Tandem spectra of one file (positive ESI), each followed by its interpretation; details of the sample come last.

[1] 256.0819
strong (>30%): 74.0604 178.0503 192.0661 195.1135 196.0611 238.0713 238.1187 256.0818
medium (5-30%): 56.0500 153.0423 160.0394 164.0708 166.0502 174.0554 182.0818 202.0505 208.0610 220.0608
Ion C11H14NO6+, likely [M+H]+ of C11H13NO6; structure open. Confidence 0.93. Observed at 34 s.
Peak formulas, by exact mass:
- 56.0500: C3H6N+
- 74.0604: C3H8NO+
- 153.0423: C7H7NO3+•
- 160.0394: C9H6NO2+
- 164.0708: C9H10NO2+
- 166.0502: C8H8NO3+
- 174.0554: C10H8NO2+
- 178.0503: C9H8NO3+
- 182.0818: C9H12NO3+
- 192.0661: C10H10NO3+
- 196.0611: C9H10NO4+
- 202.0505: C11H8NO3+
- 208.0610: C10H10NO4+
- 220.0608: C11H10NO4+
- 238.0713: C11H12NO5+
- 256.0818: C11H14NO6+ precursor

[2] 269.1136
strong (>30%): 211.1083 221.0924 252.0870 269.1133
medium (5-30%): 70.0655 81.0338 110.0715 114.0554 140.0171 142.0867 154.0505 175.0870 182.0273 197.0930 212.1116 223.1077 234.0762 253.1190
The ion is C12H17N2O5+. Confidence 0.98. Observed at 33 s.
Peak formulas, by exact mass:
- 70.0655: C4H8N+
- 81.0338: C5H5O+
- 114.0554: C5H8NO2+
- 142.0867: C7H12NO2+
- 154.0505: C7H8NO3+
- 175.0870: C10H11N2O+
- 197.0930: C9H13N2O3+
- 211.1083: C10H15N2O3+
- 221.0924: C11H13N2O3+
- 223.1077: C11H15N2O3+
- 234.0762: C12H12NO4+
- 252.0870: C12H14NO5+
- 269.1133: C12H17N2O5+ precursor

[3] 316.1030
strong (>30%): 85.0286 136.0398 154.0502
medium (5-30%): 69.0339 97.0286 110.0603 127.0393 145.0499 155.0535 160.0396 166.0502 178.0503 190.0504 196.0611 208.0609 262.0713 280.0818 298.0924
Level 3: related to the [M+H]+ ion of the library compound, Cc1ccc([N+](=O)[O-])cc1NC1OC(C(O)CO)C(O)C1O, with +O -HN (+0.9840 Da). 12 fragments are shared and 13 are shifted. Formula C13H17NO8, [M+H]+. The link is tentative. Observed at 31 s.
Peak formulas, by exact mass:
- 69.0339: C4H5O+
- 85.0286: C4H5O2+
- 97.0286: C5H5O2+
- 127.0393: C6H7O3+
- 145.0499: C6H9O4+
- 154.0502: C7H8NO3+
- 166.0502: C8H8NO3+
- 178.0503: C9H8NO3+
- 190.0504: C10H8NO3+
- 196.0611: C9H10NO4+
- 208.0609: C10H10NO4+
- 262.0713: C13H12NO5+
- 280.0818: C13H14NO6+
- 298.0924: C13H16NO7+

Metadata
Organism or sample type: Homo sapiens
Mass spectrometer: Q Exactive
Study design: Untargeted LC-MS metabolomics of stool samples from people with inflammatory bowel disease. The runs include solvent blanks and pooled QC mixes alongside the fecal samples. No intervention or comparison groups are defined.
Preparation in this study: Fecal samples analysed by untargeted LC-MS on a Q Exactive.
Material: feces
Clinical group: inflammatory bowel disease
Data set: IBD Stool Samples Metabolomics
Repository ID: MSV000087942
